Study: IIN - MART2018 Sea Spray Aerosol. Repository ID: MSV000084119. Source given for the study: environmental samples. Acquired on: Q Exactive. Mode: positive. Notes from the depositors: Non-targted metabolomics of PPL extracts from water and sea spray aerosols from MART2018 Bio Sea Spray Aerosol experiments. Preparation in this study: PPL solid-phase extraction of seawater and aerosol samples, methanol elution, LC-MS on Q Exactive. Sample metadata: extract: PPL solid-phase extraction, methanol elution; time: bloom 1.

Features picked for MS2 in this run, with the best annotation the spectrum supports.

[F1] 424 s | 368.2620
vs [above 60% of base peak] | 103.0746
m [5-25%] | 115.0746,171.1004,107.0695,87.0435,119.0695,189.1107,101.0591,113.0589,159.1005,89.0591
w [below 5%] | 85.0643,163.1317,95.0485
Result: Likely formula C17H34O7 ([M+NH4]+, ion C17H38NO7+). Estimated probability 0.94.
Peaks:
- m/z 85.0643 C5H9O+
- m/z 87.0435 C4H7O2+
- m/z 89.0591 C4H9O2+
- m/z 101.0591 C5H9O2+
- m/z 103.0746 C5H11O2+
- m/z 107.0695 C4H11O3+
- m/z 113.0589 C6H9O2+
- m/z 115.0746 C6H11O2+
- m/z 119.0695 C5H11O3+
- m/z 159.1005 C8H15O3+
- m/z 171.1004 C9H15O3+ loss of C8H23NO4
- m/z 189.1107 C9H17O4+ loss of C8H21NO3

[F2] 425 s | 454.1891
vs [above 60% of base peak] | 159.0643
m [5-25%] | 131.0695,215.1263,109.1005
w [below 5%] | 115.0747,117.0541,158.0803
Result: Ion formula probably C18H32NO12+. Another ion of the same compound would help confirm this. Estimated probability 0.70.
Peaks:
- m/z 109.1005 C8H13+
- m/z 131.0695 C6H11O3+
- m/z 159.0643 C7H11O4+
- m/z 215.1263 C11H19O4+

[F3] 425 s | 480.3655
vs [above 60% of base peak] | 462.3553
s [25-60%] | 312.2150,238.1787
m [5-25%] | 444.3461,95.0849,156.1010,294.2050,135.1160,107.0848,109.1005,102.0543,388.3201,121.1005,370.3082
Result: Ion formula C28H50NO5+; adduct and structure open. Estimated probability 1.00.
Peaks:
- m/z 95.0849 C7H11+
- m/z 102.0543 C4H8NO2+
- m/z 107.0848 C8H11+
- m/z 109.1005 C8H13+
- m/z 121.1005 C9H13+
- m/z 135.1160 C10H15+
- m/z 156.1010 C8H14NO2+
- m/z 238.1787 C14H24NO2+
- m/z 294.2050 C17H28NO3+ loss of C11H22O2
- m/z 312.2150 C17H30NO4+ loss of C11H20O
- m/z 370.3082 C25H40NO+ loss of C3H10O4
- m/z 462.3553 C28H48NO4+ loss of H2O

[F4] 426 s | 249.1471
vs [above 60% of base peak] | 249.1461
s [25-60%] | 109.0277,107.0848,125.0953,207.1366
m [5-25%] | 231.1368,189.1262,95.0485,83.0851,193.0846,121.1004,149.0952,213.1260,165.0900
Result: Ion formula C15H21O3+; adduct and structure open. Estimated probability 1.00.
Peaks:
- m/z 83.0851 C6H11+ loss of C9H10O3
- m/z 95.0485 C6H7O+ loss of C9H14O2
- m/z 107.0848 C8H11+ loss of C7H10O3
- m/z 109.0277 C6H5O2+ loss of C9H16O
- m/z 121.1004 C9H13+ loss of C6H8O3
- m/z 125.0953 C8H13O+ loss of C7H8O2
- m/z 149.0952 C10H13O+ loss of C5H8O2
- m/z 165.0900 C10H13O2+ loss of C5H8O
- m/z 189.1262 C13H17O+ loss of C2H4O2
- m/z 193.0846 C11H13O3+ loss of C4H8
- m/z 207.1366 C13H19O2+ loss of C2H2O
- m/z 213.1260 C15H17O+ loss of 2 H2O
- m/z 231.1368 C15H19O2+ loss of H2O
- m/z 249.1461 precursor

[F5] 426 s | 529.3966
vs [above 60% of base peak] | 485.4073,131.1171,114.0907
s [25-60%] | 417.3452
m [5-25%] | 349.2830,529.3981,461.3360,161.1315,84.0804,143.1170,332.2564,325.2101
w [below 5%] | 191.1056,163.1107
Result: Ion formula C32H53N2O4+; adduct and structure open. Estimated probability 1.00.
Peaks:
- m/z 84.0804 C5H10N+
- m/z 114.0907 C6H12NO+
- m/z 131.1171 C6H15N2O+
- m/z 143.1170 C7H15N2O+
- m/z 161.1315 C12H17+
- m/z 163.1107 C11H15O+
- m/z 191.1056 C12H15O2+
- m/z 325.2101 C17H29N2O4+
- m/z 332.2564 C21H34NO2+ loss of C11H19NO2
- m/z 349.2830 C21H37N2O2+ loss of C11H16O2
- m/z 417.3452 C26H45N2O2+ loss of C6H8O2
- m/z 485.4073 C31H53N2O2+ loss of CO2
- m/z 529.3981 precursor

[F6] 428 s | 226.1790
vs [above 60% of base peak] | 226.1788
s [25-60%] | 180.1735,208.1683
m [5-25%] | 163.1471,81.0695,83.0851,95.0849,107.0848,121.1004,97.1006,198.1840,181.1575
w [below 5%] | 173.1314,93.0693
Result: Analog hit: Brassylic acid | O=C(O)CCCCCCCCCCCC(=O)O | [M+H-H2O]+ | delta -0.9840 | +HN -O. Ion formula C13H24NO2+. Treat the relationship as a lead only.
Peaks:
- m/z 81.0695 C6H9+ loss of C7H15NO2
- m/z 83.0851 C6H11+ loss of C7H13NO2
- m/z 93.0693 C7H9+ loss of C6H15NO2
- m/z 95.0849 C7H11+ loss of C6H13NO2
- m/z 97.1006 C7H13+ loss of C6H11NO2
- m/z 107.0848 C8H11+ loss of C5H13NO2
- m/z 121.1004 C9H13+ loss of C4H11NO2
- m/z 163.1471 C12H19+ loss of CH5NO2
- m/z 173.1314 C13H17+ loss of 2 H2O + NH3
- m/z 180.1735 C12H22N+ loss of CH2O2
- m/z 181.1575 C12H21O+ loss of CH3NO
- m/z 208.1683 C13H22NO+ loss of H2O
- m/z 226.1788 precursor

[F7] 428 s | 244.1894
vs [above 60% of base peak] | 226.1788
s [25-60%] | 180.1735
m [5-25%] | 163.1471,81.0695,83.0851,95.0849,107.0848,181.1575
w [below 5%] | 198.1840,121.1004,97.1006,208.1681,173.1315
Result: Likely formula C13H25NO3 ([M+H]+, ion C13H26NO3+). Estimated probability 0.99.
Structure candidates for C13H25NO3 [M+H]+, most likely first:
- 13-amino-13-oxotridecanoic acid, NC(=O)CCCCCCCCCCCC(=O)O (in silico) (0.21)
- other (0.79)
Peaks:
- m/z 81.0695 C6H9+ loss of C7H17NO3
- m/z 83.0851 C6H11+ loss of C7H15NO3
- m/z 95.0849 C7H11+ loss of C6H15NO3
- m/z 97.1006 C7H13+ loss of C6H13NO3
- m/z 107.0848 C8H11+ loss of C5H15NO3
- m/z 121.1004 C9H13+ loss of C4H13NO3
- m/z 163.1471 C12H19+ loss of CH7NO3
- m/z 180.1735 C12H22N+ loss of CH2O2 + H2O
- m/z 181.1575 C12H21O+ loss of CH5NO2
- m/z 198.1840 C12H24NO+ loss of CH2O2
- m/z 208.1681 C13H22NO+ loss of 2 H2O
- m/z 226.1788 C13H24NO2+ loss of H2O

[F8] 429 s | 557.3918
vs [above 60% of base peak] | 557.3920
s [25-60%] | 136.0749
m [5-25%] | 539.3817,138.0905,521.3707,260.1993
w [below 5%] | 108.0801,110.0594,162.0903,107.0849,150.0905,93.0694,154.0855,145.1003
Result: Ion formula C33H53N2O5+; adduct and structure open. Estimated probability 1.00.
Peaks:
- m/z 93.0694 C7H9+
- m/z 107.0849 C8H11+
- m/z 108.0801 C7H10N+
- m/z 110.0594 C6H8NO+
- m/z 136.0749 C8H10NO+
- m/z 138.0905 C8H12NO+
- m/z 145.1003 C11H13+
- m/z 150.0905 C9H12NO+
- m/z 154.0855 C8H12NO2+
- m/z 162.0903 C10H12NO+
- m/z 260.1993 C17H26NO+
- m/z 521.3707 C33H49N2O3+ loss of 2 H2O
- m/z 539.3817 C33H51N2O4+ loss of H2O
- m/z 557.3920 precursor

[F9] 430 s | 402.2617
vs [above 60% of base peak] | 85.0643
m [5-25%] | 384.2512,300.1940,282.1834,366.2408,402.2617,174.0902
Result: Likely formula C24H35NO4 ([M+H]+, ion C24H36NO4+). Estimated probability 0.87.
Peaks:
- m/z 85.0643 C5H9O+
- m/z 174.0902 C11H12NO+
- m/z 282.1834 C19H24NO+ loss of C5H12O3
- m/z 300.1940 C19H26NO2+ loss of C5H10O2
- m/z 366.2408 C24H32NO2+ loss of 2 H2O
- m/z 384.2512 C24H34NO3+ loss of H2O
- m/z 402.2617 precursor

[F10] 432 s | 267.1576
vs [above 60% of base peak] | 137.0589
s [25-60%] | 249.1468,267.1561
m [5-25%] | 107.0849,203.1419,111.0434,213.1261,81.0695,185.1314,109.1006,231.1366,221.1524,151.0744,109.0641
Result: Ion formula C15H23O4+; adduct and structure open. Estimated probability 1.00.
Peaks:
- m/z 81.0695 C6H9+ loss of C9H14O4
- m/z 107.0849 C8H11+ loss of C7H12O4
- m/z 109.0641 C7H9O+ loss of C8H14O3
- m/z 109.1006 C8H13+ loss of C7H10O4
- m/z 111.0434 C6H7O2+ loss of C9H16O2
- m/z 137.0589 C8H9O2+ loss of C7H14O2
- m/z 151.0744 C9H11O2+ loss of C6H12O2
- m/z 185.1314 C14H17+ loss of CH6O4
- m/z 203.1419 C14H19O+ loss of CH2O2 + H2O
- m/z 213.1261 C15H17O+ loss of 3 H2O
- m/z 221.1524 C14H21O2+ loss of CH2O2
- m/z 231.1366 C15H19O2+ loss of 2 H2O
- m/z 249.1468 C15H21O3+ loss of H2O
- m/z 267.1561 precursor

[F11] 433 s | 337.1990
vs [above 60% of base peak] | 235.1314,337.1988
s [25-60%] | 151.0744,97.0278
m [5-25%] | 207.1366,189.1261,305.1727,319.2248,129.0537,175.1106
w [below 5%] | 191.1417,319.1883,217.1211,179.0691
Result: Likely formula C19H28O5 ([M+H]+, ion C19H29O5+). Estimated probability 0.82.
Peaks:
- m/z 97.0278 C5H5O2+
- m/z 129.0537 C6H9O3+
- m/z 151.0744 C9H11O2+ loss of C10H18O3
- m/z 175.1106 C12H15O+ loss of C7H14O4
- m/z 189.1261 C13H17O+ loss of C6H12O4
- m/z 191.1417 C13H19O+ loss of C6H10O4
- m/z 207.1366 C13H19O2+ loss of C6H10O3
- m/z 235.1314 C14H19O3+ loss of C5H10O2
- m/z 305.1727 C18H25O4+ loss of CH4O
- m/z 337.1988 precursor

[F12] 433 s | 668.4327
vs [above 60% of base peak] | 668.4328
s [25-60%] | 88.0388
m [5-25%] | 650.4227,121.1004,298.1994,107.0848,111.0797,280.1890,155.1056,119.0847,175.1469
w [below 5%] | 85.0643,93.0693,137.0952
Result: Ion formula C36H62NO10+; adduct and structure open. Estimated probability 0.99.
Peaks:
- m/z 85.0643 C5H9O+
- m/z 88.0388 C3H6NO2+
- m/z 93.0693 C7H9+
- m/z 107.0848 C8H11+
- m/z 111.0797 C7H11O+
- m/z 119.0847 C9H11+
- m/z 121.1004 C9H13+
- m/z 137.0952 C9H13O+
- m/z 155.1056 C9H15O2+
- m/z 175.1469 C13H19+
- m/z 280.1890 C16H26NO3+
- m/z 298.1994 C16H28NO4+
- m/z 650.4227 C36H60NO9+ loss of H2O
- m/z 668.4328 precursor

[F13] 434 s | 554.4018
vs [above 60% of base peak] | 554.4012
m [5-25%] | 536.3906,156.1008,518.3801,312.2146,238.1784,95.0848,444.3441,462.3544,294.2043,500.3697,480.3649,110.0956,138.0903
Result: Ion formula C31H56NO7+; adduct and structure open. Estimated probability 0.91.
Peaks:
- m/z 95.0848 C7H11+
- m/z 110.0956 C7H12N+
- m/z 138.0903 C8H12NO+
- m/z 156.1008 C8H14NO2+
- m/z 238.1784 C14H24NO2+
- m/z 294.2043 C17H28NO3+
- m/z 312.2146 C17H30NO4+
- m/z 444.3441 C28H46NO3+ loss of C3H10O4
- m/z 462.3544 C28H48NO4+ loss of C3H8O3
- m/z 480.3649 C28H50NO5+ loss of C3H6O2
- m/z 500.3697 C31H50NO4+ loss of 3 H2O
- m/z 518.3801 C31H52NO5+ loss of 2 H2O
- m/z 536.3906 C31H54NO6+ loss of H2O
- m/z 554.4012 precursor

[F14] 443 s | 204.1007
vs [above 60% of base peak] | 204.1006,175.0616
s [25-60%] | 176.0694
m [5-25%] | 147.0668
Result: Likely formula C12H13NO2 ([M+H]+, ion C12H14NO2+). Estimated probability 0.99.
Peaks:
- m/z 147.0668 C9H9NO+•
- m/z 175.0616 C10H9NO2+•
- m/z 176.0694 C10H10NO2+ loss of C2H4
- m/z 204.1006 precursor

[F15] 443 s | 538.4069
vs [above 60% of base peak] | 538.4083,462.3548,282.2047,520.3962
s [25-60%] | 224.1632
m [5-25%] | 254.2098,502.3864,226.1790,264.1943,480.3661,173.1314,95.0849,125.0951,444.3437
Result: Ion formula C31H56NO6+; adduct and structure open. Estimated probability 0.99.
Peaks:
- m/z 95.0849 C7H11+
- m/z 125.0951 C8H13O+
- m/z 173.1314 C13H17+
- m/z 224.1632 C13H22NO2+
- m/z 226.1790 C13H24NO2+
- m/z 254.2098 C15H28NO2+
- m/z 264.1943 C16H26NO2+
- m/z 282.2047 C16H28NO3+
- m/z 444.3437 C28H46NO3+ loss of C3H10O3
- m/z 462.3548 C28H48NO4+ loss of C3H8O2
- m/z 480.3661 C28H50NO5+ loss of C3H6O
- m/z 502.3864 C31H52NO4+ loss of 2 H2O
- m/z 520.3962 C31H54NO5+ loss of H2O
- m/z 538.4083 precursor

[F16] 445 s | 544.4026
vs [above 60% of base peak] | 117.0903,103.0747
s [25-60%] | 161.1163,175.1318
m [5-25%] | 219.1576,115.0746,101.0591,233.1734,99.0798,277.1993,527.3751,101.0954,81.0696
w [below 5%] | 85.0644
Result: Likely formula C26H54O10 ([M+NH4]+, ion C26H58NO10+). Estimated probability 0.98.
Structure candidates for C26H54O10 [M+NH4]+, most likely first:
- CC(O)COC(C)COC(C)COC(C)COC(C)COC(C)COC(C)COC(C)COCCO (in silico) (0.15)
- CCOCC(O)COC(C)COC(C)COC(C)COC(C)COC(C)COC(C)COC(C)CO (0.05)
- CC(CO)OCC(C)OCC(C)OCC(C)OCC(C)OCC(C)OCC(C)OCC(C)OCCO (in silico) (0.05)
- other (0.75)
Peaks:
- m/z 81.0696 C6H9+
- m/z 85.0644 C5H9O+
- m/z 99.0798 C6H11O+
- m/z 101.0591 C5H9O2+
- m/z 101.0954 C6H13O+
- m/z 103.0747 C5H11O2+
- m/z 115.0746 C6H11O2+
- m/z 117.0903 C6H13O2+
- m/z 161.1163 C8H17O3+
- m/z 175.1318 C9H19O3+
- m/z 219.1576 C11H23O4+
- m/z 233.1734 C12H25O4+
- m/z 277.1993 C14H29O5+
- m/z 527.3751 C26H55O10+ loss of NH3

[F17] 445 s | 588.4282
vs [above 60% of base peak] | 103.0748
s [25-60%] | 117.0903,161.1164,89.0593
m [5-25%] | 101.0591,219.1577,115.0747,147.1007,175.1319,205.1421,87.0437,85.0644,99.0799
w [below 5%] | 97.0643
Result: Likely formula C28H58O11 ([M+NH4]+, ion C28H62NO11+). Estimated probability 0.94.
Peaks:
- m/z 85.0644 C5H9O+
- m/z 87.0437 C4H7O2+
- m/z 89.0593 C4H9O2+
- m/z 97.0643 C6H9O+
- m/z 99.0799 C6H11O+
- m/z 101.0591 C5H9O2+
- m/z 103.0748 C5H11O2+
- m/z 115.0747 C6H11O2+
- m/z 117.0903 C6H13O2+
- m/z 147.1007 C7H15O3+
- m/z 161.1164 C8H17O3+
- m/z 175.1319 C9H19O3+
- m/z 205.1421 C10H21O4+
- m/z 219.1577 C11H23O4+

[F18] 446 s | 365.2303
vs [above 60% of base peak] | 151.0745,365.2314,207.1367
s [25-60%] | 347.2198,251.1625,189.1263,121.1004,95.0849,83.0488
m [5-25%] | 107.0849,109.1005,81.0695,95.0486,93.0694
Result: Ion formula probably C21H33O5+. Estimated probability 0.81.
Peaks:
- m/z 81.0695 C6H9+
- m/z 83.0488 C5H7O+
- m/z 93.0694 C7H9+
- m/z 95.0486 C6H7O+
- m/z 95.0849 C7H11+
- m/z 107.0849 C8H11+
- m/z 109.1005 C8H13+
- m/z 121.1004 C9H13+
- m/z 151.0745 C9H11O2+
- m/z 189.1263 C13H17O+ loss of C8H16O4
- m/z 207.1367 C13H19O2+ loss of C8H14O3
- m/z 251.1625 C15H23O3+ loss of C6H10O2
- m/z 347.2198 C21H31O4+ loss of H2O
- m/z 365.2314 precursor

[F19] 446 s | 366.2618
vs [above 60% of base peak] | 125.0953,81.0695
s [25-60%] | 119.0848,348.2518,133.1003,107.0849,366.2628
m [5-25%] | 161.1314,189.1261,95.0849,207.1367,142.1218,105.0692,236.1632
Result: Likely formula C21H35NO4 ([M+H]+, ion C21H36NO4+). Estimated probability 0.83.
Peaks:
- m/z 81.0695 C6H9+
- m/z 95.0849 C7H11+
- m/z 105.0692 C8H9+
- m/z 107.0849 C8H11+
- m/z 119.0848 C9H11+
- m/z 125.0953 C8H13O+
- m/z 133.1003 C10H13+
- m/z 142.1218 C8H16NO+
- m/z 161.1314 C12H17+
- m/z 189.1261 C13H17O+ loss of C8H19NO3
- m/z 207.1367 C13H19O2+ loss of C8H17NO2
- m/z 236.1632 C14H22NO2+ loss of C7H14O2
- m/z 348.2518 C21H34NO3+ loss of H2O
- m/z 366.2628 precursor

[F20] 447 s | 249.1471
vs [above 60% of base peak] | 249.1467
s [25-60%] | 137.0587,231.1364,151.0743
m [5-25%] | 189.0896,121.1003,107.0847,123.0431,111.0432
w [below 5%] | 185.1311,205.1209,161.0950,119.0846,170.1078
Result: Likely formula C15H20O3 ([M+H]+, ion C15H21O3+). Estimated probability 0.97.
Peaks:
- m/z 107.0847 C8H11+ loss of C7H10O3
- m/z 111.0432 C6H7O2+ loss of C9H14O
- m/z 119.0846 C9H11+ loss of C6H10O3
- m/z 121.1003 C9H13+ loss of C6H8O3
- m/z 123.0431 C7H7O2+ loss of C8H14O
- m/z 137.0587 C8H9O2+ loss of C7H12O
- m/z 151.0743 C9H11O2+ loss of C6H10O
- m/z 161.0950 C11H13O+ loss of C4H8O2
- m/z 185.1311 C14H17+ loss of CH2O2 + H2O
- m/z 189.0896 C12H13O2+ loss of C3H8O
- m/z 205.1209 C13H17O2+ loss of C2H4O
- m/z 231.1364 C15H19O2+ loss of H2O
- m/z 249.1467 precursor

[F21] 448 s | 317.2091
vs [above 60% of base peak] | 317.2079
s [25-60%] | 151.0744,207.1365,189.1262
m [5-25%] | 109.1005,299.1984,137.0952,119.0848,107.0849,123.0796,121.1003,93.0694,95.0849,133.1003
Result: Likely formula C20H28O3 ([M+H]+, ion C20H29O3+). Estimated probability 0.78.
Structure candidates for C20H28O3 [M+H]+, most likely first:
- hydroxyretinoate, CC(C=CC1=C(C)C(O)CCC1(C)C)=CC=CC(C)=CC(=O)O (0.09)
- CC(C=CC1=C(C)C(=O)C(O)CC1(C)C)=CC=CC(C)=CCO (0.07)
- CC(C=CC=C(C)C=CC(=O)C1(C)CC(O)CC1(C)C)=CC=O (0.05)
- CC(C=CC=C(C)C=CC12OC1(C)CC(O)CC2(C)C)=CC=O (in silico) (0.03)
- other (0.76)
Peaks:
- m/z 93.0694 C7H9+
- m/z 95.0849 C7H11+
- m/z 107.0849 C8H11+
- m/z 109.1005 C8H13+
- m/z 119.0848 C9H11+ loss of C11H18O3
- m/z 121.1003 C9H13+ loss of C11H16O3
- m/z 123.0796 C8H11O+ loss of C12H18O2
- m/z 133.1003 C10H13+ loss of C10H16O3
- m/z 137.0952 C9H13O+ loss of C11H16O2
- m/z 151.0744 C9H11O2+ loss of C11H18O
- m/z 189.1262 C13H17O+ loss of C7H12O2
- m/z 207.1365 C13H19O2+ loss of C7H10O
- m/z 299.1984 C20H27O2+ loss of H2O
- m/z 317.2079 precursor

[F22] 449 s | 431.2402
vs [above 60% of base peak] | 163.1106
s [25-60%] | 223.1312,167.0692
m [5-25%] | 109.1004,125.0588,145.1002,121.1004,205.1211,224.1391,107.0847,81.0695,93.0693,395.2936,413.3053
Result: Ion formula C25H35O6+; adduct and structure open. Estimated probability 0.93.
Peaks:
- m/z 81.0695 C6H9+
- m/z 93.0693 C7H9+
- m/z 107.0847 C8H11+
- m/z 109.1004 C8H13+
- m/z 121.1004 C9H13+
- m/z 125.0588 C7H9O2+
- m/z 145.1002 C11H13+
- m/z 163.1106 C11H15O+
- m/z 167.0692 C9H11O3+
- m/z 205.1211 C13H17O2+
- m/z 223.1312 C13H19O3+

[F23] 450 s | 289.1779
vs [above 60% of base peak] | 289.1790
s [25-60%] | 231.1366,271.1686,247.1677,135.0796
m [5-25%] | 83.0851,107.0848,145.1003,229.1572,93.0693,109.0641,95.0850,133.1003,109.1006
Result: Ion formula C18H25O3+; adduct and structure open. Estimated probability 1.00.
Peaks:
- m/z 83.0851 C6H11+
- m/z 93.0693 C7H9+ loss of C11H16O3
- m/z 95.0850 C7H11+ loss of C11H14O3
- m/z 107.0848 C8H11+ loss of C10H14O3
- m/z 109.0641 C7H9O+ loss of C11H16O2
- m/z 109.1006 C8H13+ loss of C10H12O3
- m/z 133.1003 C10H13+ loss of C8H12O3
- m/z 135.0796 C9H11O+ loss of C9H14O2
- m/z 145.1003 C11H13+ loss of C7H12O3
- m/z 229.1572 C16H21O+ loss of C2H4O2
- m/z 231.1366 C15H19O2+ loss of C3H6O
- m/z 247.1677 C16H23O2+ loss of C2H2O
- m/z 289.1790 precursor

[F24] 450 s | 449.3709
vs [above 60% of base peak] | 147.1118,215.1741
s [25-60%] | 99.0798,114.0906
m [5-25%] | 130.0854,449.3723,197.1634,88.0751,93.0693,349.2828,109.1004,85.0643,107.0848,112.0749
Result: Ion formula C27H49N2O3+; adduct and structure open. Estimated probability 0.99.
Peaks:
- m/z 85.0643 C5H9O+
- m/z 88.0751 C4H10NO+
- m/z 93.0693 C7H9+
- m/z 99.0798 C6H11O+
- m/z 107.0848 C8H11+
- m/z 109.1004 C8H13+
- m/z 112.0749 C6H10NO+
- m/z 114.0906 C6H12NO+
- m/z 130.0854 C6H12NO2+
- m/z 147.1118 C6H15N2O2+
- m/z 197.1634 C11H21N2O+
- m/z 215.1741 C11H23N2O2+
- m/z 349.2828 C21H37N2O2+ loss of C6H12O
- m/z 449.3723 precursor

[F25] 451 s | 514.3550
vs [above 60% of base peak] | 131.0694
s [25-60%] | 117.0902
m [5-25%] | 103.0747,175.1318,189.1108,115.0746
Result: Likely formula C24H48O10 ([M+NH4]+, ion C24H52NO10+). Estimated probability 0.98.
Structure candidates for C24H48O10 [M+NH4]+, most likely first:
- CC(O)COC(C)COC(C)COC(C)COC(C)COC(C)COC(C)COC(C)C(=O)O (in silico) (0.13)
- CC(O)COC(C)COC(C)COC(C)COC(C)COC(C)COC(C)COCCC(=O)O (0.10)
- CC(O)COC(C)COC(C)COC(C)C(=O)OC(C)COC(C)COC(C)COC(C)CO (0.04)
- other (0.73)
Peaks:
- m/z 103.0747 C5H11O2+
- m/z 115.0746 C6H11O2+
- m/z 117.0902 C6H13O2+
- m/z 131.0694 C6H11O3+
- m/z 175.1318 C9H19O3+
- m/z 189.1108 C9H17O4+

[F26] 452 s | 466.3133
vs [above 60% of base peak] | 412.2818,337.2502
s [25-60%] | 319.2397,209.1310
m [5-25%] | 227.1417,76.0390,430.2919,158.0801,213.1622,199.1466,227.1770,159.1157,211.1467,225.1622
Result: Neutral formula C26H43NO6 ([M+H]+); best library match glycocholic acid, SMILES CC12C(O)CC3C(C(O)CC4CC(O)CCC43C)C1CCC2C(C)CCC(=O)NCC(=O)O.
Peaks:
- m/z 76.0390 C2H6NO2+
- m/z 158.0801 C7H12NO3+ from *C(C)CCC(=O)NCC(=O)O
- m/z 159.1157 C12H15+
- m/z 199.1466 C15H19+
- m/z 209.1310 C16H17+
- m/z 211.1467 C16H19+
- m/z 213.1622 C16H21+
- m/z 225.1622 C17H21+
- m/z 227.1417 C16H19O+
- m/z 227.1770 C17H23+
- m/z 319.2397 C24H31+ loss of C2H13NO6
- m/z 337.2502 C24H33O+ loss of C2H11NO5
- m/z 412.2818 C26H38NO3+ loss of 3 H2O
- m/z 430.2919 C26H40NO4+ loss of 2 H2O

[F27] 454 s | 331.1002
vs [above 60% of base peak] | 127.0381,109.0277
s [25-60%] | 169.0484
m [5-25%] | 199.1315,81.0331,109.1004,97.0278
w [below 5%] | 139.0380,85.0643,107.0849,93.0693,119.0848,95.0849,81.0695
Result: Ion formula C14H19O9+; adduct and structure open. Class: Carboxylic acids and derivatives. Estimated probability 1.00.
Structure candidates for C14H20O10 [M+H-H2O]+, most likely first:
- CC(=O)OCC1OC(O)C(OC(C)=O)C(OC(C)=O)C1OC(C)=O (0.18)
- other (0.82)
Peaks:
- m/z 81.0331 C5H5O+
- m/z 85.0643 C5H9O+
- m/z 97.0278 C5H5O2+
- m/z 109.0277 C6H5O2+
- m/z 109.1004 C8H13+
- m/z 127.0381 C6H7O3+
- m/z 139.0380 C7H7O3+ loss of C7H12O6
- m/z 169.0484 C8H9O4+ loss of C6H10O5
- m/z 199.1315 C11H19O3+ loss of C3O6

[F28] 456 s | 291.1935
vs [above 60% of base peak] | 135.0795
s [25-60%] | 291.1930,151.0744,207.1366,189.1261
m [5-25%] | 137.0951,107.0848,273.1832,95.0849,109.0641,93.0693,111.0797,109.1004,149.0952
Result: Likely formula C18H26O3 ([M+H]+, ion C18H27O3+). Estimated probability 0.75.
Structure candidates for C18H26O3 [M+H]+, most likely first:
- 15,16-bisnor-13-oxo-8(17),11Elabdadien-19-oic acid, C=C1CCC2C(C)(C(=O)O)CCCC2(C)C1C=CC(C)=O (0.09)
- CC(=O)C=CC=C(C)C=CC12OC1(C)CC(O)CC2(C)C (in silico) (0.04)
- other (0.87)
Peaks:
- m/z 93.0693 C7H9+ loss of C11H18O3
- m/z 95.0849 C7H11+ loss of C11H16O3
- m/z 107.0848 C8H11+ loss of C10H16O3
- m/z 109.0641 C7H9O+ loss of C11H18O2
- m/z 109.1004 C8H13+ loss of C10H14O3
- m/z 111.0797 C7H11O+ loss of C11H16O2
- m/z 135.0795 C9H11O+ loss of C9H16O2
- m/z 137.0951 C9H13O+ loss of C9H14O2
- m/z 149.0952 C10H13O+ loss of C8H14O2
- m/z 151.0744 C9H11O2+ loss of C9H16O
- m/z 189.1261 C13H17O+ loss of C5H10O2
- m/z 207.1366 C13H19O2+ loss of C5H8O
- m/z 273.1832 C18H25O2+ loss of H2O
- m/z 291.1930 precursor

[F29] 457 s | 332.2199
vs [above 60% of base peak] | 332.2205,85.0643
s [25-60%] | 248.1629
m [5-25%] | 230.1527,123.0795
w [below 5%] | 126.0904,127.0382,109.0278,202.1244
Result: Ion formula C20H30NO3+; adduct and structure open. Estimated probability 1.00.
Peaks:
- m/z 85.0643 C5H9O+
- m/z 123.0795 C8H11O+
- m/z 126.0904 C7H12NO+
- m/z 127.0382 C6H7O3+
- m/z 230.1527 C15H20NO+ loss of C5H10O2
- m/z 248.1629 C15H22NO2+ loss of C5H8O
- m/z 332.2205 precursor

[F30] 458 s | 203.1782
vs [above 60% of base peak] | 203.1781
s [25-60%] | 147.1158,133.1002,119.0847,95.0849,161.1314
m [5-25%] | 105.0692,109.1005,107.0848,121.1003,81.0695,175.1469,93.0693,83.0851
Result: Ion formula C15H23+; adduct and structure open. Estimated probability 1.00.
Peaks:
- m/z 81.0695 C6H9+ loss of C9H14
- m/z 83.0851 C6H11+ loss of C9H12
- m/z 93.0693 C7H9+ loss of C8H14
- m/z 95.0849 C7H11+ loss of C8H12
- m/z 105.0692 C8H9+ loss of C7H14
- m/z 107.0848 C8H11+ loss of C7H12
- m/z 109.1005 C8H13+ loss of C7H10
- m/z 119.0847 C9H11+ loss of C6H12
- m/z 121.1003 C9H13+ loss of C6H10
- m/z 133.1002 C10H13+ loss of C5H10
- m/z 147.1158 C11H15+ loss of C4H8
- m/z 161.1314 C12H17+ loss of C3H6
- m/z 175.1469 C13H19+ loss of C2H4
- m/z 203.1781 precursor

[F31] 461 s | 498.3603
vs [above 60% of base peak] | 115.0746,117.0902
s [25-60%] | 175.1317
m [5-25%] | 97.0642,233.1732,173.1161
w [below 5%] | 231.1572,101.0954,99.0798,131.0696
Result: Likely formula C24H48O9 ([M+NH4]+, ion C24H52NO9+). Estimated probability 0.92.
Peaks:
- m/z 97.0642 C6H9O+
- m/z 99.0798 C6H11O+
- m/z 101.0954 C6H13O+
- m/z 115.0746 C6H11O2+
- m/z 117.0902 C6H13O2+
- m/z 173.1161 C9H17O3+
- m/z 175.1317 C9H19O3+
- m/z 231.1572 C12H23O4+
- m/z 233.1732 C12H25O4+

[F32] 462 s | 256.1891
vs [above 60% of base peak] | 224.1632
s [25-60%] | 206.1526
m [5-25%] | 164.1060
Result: Ion formula C14H26NO3+; adduct and structure open. Estimated probability 1.00.
Peaks:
- m/z 206.1526 C13H20NO+ loss of CH6O2
- m/z 224.1632 C13H22NO2+ loss of CH4O

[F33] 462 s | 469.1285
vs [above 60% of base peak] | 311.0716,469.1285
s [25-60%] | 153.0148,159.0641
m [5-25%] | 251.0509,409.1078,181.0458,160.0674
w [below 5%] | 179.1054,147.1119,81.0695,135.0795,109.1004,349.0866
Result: Likely formula C19H26O12 ([M+Na]+, ion C19H26NaO12+). Estimated probability 0.98.
Peaks:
- m/z 153.0148 C5H6NaO4+
- m/z 159.0641 C7H11O4+
- m/z 179.1054 C11H15O2+
- m/z 181.0458 C7H10NaO4+
- m/z 251.0509 C10H12NaO6+
- m/z 311.0716 C12H16NaO8+ loss of C7H10O4
- m/z 409.1078 C17H22NaO10+ loss of C2H4O2
- m/z 469.1285 precursor
